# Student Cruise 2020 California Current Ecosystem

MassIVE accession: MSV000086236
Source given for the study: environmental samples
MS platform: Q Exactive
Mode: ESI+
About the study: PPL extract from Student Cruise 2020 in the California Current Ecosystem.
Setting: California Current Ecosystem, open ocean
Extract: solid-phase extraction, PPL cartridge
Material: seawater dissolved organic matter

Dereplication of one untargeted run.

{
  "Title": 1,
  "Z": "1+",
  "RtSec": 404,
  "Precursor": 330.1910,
  "ms2": [[97.065, 81, "C6H9O+"], [107.086, 59, "C8H11+"], [109.065, 162, "C7H9O+"], [111.044, 110, "C6H7O2+"], [111.081, 73, "C7H11O+"], [113.060, 1000, "C6H9O2+"], [121.101, 74], [123.081, 354], [125.060, 172, "C7H9O2+"], [169.086, 238, "C9H13O3+"], [175.112, 72, "C12H15O+"], [189.127, 206, "C13H17O+"], [207.138, 60, "C13H19O2+"], [217.122, 181, "C14H17O2+"], [235.133, 562, "C14H19O3+ (C2H9NO3 lost)"], [249.148, 58, "C15H21O3+ (CH7NO3 lost)"], [253.143, 788, "C14H21O4+ (C2H7NO2 lost)"], [267.159, 57], [277.143, 60], [281.138, 56], [295.154, 120], [313.164, 77]]
}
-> Ion C16H28NO6+, likely [M+NH4]+ of C16H24O6; structure open.

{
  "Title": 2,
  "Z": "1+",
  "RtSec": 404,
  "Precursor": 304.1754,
  "ms2": [[83.050, 185, "C5H7O+"], [95.050, 161, "C6H7O+"], [97.065, 337, "C6H9O+"], [99.045, 330, "C5H7O2+"], [101.060, 184, "C5H9O2+"], [107.086, 164, "C8H11+"], [109.065, 342, "C7H9O+"], [111.044, 202, "C6H7O2+"], [111.081, 294, "C7H11O+"], [113.060, 334, "C6H9O2+"], [121.101, 227], [123.081, 300], [127.076, 185, "C7H11O2+"], [149.096, 959, "C10H13O+"], [167.107, 198, "C10H15O2+"], [169.086, 216, "C9H13O3+"], [177.091, 1000, "C11H13O2+"], [195.102, 179, "C11H15O3+"], [209.117, 426, "C12H17O3+ (C2H9NO3 lost)"], [227.128, 341, "C12H19O4+ (C2H7NO2 lost)"], [237.112, 191, "C13H17O4+ (CH9NO2 lost)"], [251.164, 239]]
}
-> Ion C14H26NO6+, likely [M+NH4]+ of C14H22O6; structure open.

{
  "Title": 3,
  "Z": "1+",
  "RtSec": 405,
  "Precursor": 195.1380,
  "ms2": [[79.055, 22], [85.065, 86, "C5H9O+"], [91.055, 22], [93.070, 135, "C7H9+"], [95.086, 35], [105.070, 25], [107.086, 155, "C8H11+ (C4H8O2 lost)"], [109.102, 118, "C8H13+ (C4H6O2 lost)"], [111.081, 177, "C7H11O+ (C5H8O lost)"], [119.086, 175, "C9H11+ (C3H8O2 lost)"], [121.101, 718], [125.096, 29], [135.081, 25], [135.117, 123, "C10H15+ (C2H4O2 lost)"], [137.096, 1000], [149.133, 194, "C11H17+ (CH2O2 lost)"], [152.083, 91], [153.091, 363, "C9H13O2+ (C3H6 lost)"], [153.127, 29], [159.117, 71, "C12H15+ (2 H2O lost)"], [177.127, 248, "C12H17O+ (H2O lost)"], [195.138, 294, "precursor"]]
}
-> Composition C12H19O2+; not identified further.

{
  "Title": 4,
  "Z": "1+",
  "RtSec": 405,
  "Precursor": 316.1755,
  "ms2": [[97.065, 57, "C6H9O+"], [101.060, 70, "C5H9O2+"], [109.065, 231, "C7H9O+"], [111.044, 953, "C6H7O2+"], [111.081, 974, "C7H11O+"], [113.060, 775, "C6H9O2+"], [121.101, 72], [147.117, 169, "C11H15+"], [151.112, 69, "C10H15O+"], [159.117, 56, "C12H15+"], [165.127, 53, "C11H17O+"], [175.112, 520, "C12H15O+"], [193.122, 691, "C12H17O2+"], [203.107, 276, "C13H15O2+"], [211.133, 134, "C12H19O3+"], [221.117, 1000, "C13H17O3+ (C2H9NO3 lost)"], [235.133, 92, "C14H19O3+ (CH7NO3 lost)"], [239.128, 866], [253.143, 67], [257.138, 225], [281.138, 243], [299.149, 248]]
}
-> Ion C15H26NO6+, likely [M+NH4]+ of C15H22O6; structure open.

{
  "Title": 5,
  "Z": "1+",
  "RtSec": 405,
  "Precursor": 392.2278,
  "ms2": [[79.055, 132, "C6H7+"], [81.070, 231, "C6H9+"], [93.070, 119, "C7H9+"], [95.086, 314, "C7H11+"], [97.065, 1000, "C6H9O+"], [99.045, 509, "C5H7O2+"], [101.060, 464, "C5H9O2+"], [107.086, 108, "C8H11+"], [109.065, 700, "C7H9O+"], [109.102, 142, "C8H13+"], [111.044, 181, "C6H7O2+"], [111.081, 168, "C7H11O+"], [113.060, 547, "C6H9O2+"], [115.076, 250, "C6H11O2+"], [119.086, 111, "C9H11+"], [121.101, 185], [123.081, 439], [131.070, 382, "C6H11O3+"], [135.117, 128, "C10H15+"], [137.096, 196], [149.023, 173, "C8H5O3+"], [169.086, 420, "C9H13O3+"]]
}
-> Ion C18H34NO8+, likely [M+NH4]+ of C18H30O8; structure open.
Candidates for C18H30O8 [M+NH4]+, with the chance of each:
- CC(OCC1CO1)C(OCC1CO1)C(OCC1CO1)C(C)OCC1CO1, p=0.07
- C(OCC(COCC1CO1)C(COCC1CO1)COCC1CO1)C1CO1, p=0.04
- something else, p=0.89

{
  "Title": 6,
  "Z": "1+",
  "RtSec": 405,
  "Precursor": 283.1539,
  "ms2": [[97.065, 459, "C6H9O+"], [109.065, 399, "C7H9O+"], [111.044, 321, "C6H7O2+"], [111.081, 231, "C7H11O+"], [113.060, 428, "C6H9O2+"], [119.086, 144, "C9H11+"], [121.102, 143], [123.081, 421], [125.060, 149, "C7H9O2+"], [127.076, 159, "C7H11O2+"], [137.060, 127, "C8H9O2+"], [137.096, 183], [139.075, 1000, "C8H11O2+"], [159.117, 167, "C12H15+"], [165.091, 134, "C10H13O2+"], [169.086, 294, "C9H13O3+"], [177.127, 236, "C12H17O+"], [205.122, 127, "C13H17O2+ (C2H6O3 lost)"], [219.138, 135, "C14H19O2+ (CH2O2 + H2O lost)"], [237.148, 186], [265.143, 151, "C15H21O4+ (H2O lost)"], [283.153, 145, "precursor"]]
}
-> Composition C15H23O5+; not identified further.

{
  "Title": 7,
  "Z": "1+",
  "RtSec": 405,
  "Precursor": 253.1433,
  "ms2": [[97.065, 456, "C6H9O+"], [107.086, 208, "C8H11+"], [109.065, 309, "C7H9O+"], [113.060, 403, "C6H9O2+"], [115.076, 600, "C6H11O2+"], [119.086, 140, "C9H11+"], [121.101, 137], [123.081, 342], [133.101, 171, "C10H13+"], [135.080, 184, "C9H11O+"], [137.096, 149], [147.117, 190, "C11H15+"], [151.112, 173, "C10H15O+"], [153.091, 162, "C9H13O2+"], [155.070, 1000, "C8H11O3+ (C6H10O lost)"], [175.112, 472, "C12H15O+ (C2H6O3 lost)"], [177.091, 177, "C11H13O2+ (C3H8O2 lost)"], [193.122, 313, "C12H17O2+ (C2H4O2 lost)"], [195.102, 394, "C11H15O3+ (C3H6O lost)"], [217.122, 186, "C14H17O2+ (2 H2O lost)"], [235.133, 233, "C14H19O3+ (H2O lost)"], [253.142, 257, "precursor"]]
}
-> Composition C14H21O4+; not identified further.

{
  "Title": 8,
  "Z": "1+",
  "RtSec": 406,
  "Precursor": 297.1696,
  "ms2": [[97.065, 214, "C6H9O+"], [107.086, 362, "C8H11+"], [109.065, 888, "C7H9O+"], [111.044, 445, "C6H7O2+"], [113.060, 545, "C6H9O2+"], [119.086, 221, "C9H11+"], [121.101, 245], [123.081, 595], [135.081, 319, "C9H11O+"], [135.117, 238, "C10H15+"], [137.096, 209], [139.075, 548, "C8H11O2+"], [159.117, 241, "C12H15+"], [169.086, 1000, "C9H13O3+"], [173.133, 240, "C13H17+"], [191.143, 379, "C13H19O+"], [215.143, 251, "C15H19O+ (CH6O4 lost)"], [233.154, 250, "C15H21O2+ (CH2O2 + H2O lost)"], [243.138, 286, "C16H19O2+ (3 H2O lost)"], [251.164, 285], [261.149, 268, "C16H21O3+ (2 H2O lost)"], [279.160, 301, "C16H23O4+ (H2O lost)"]]
}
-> Composition C16H25O5+; not identified further.
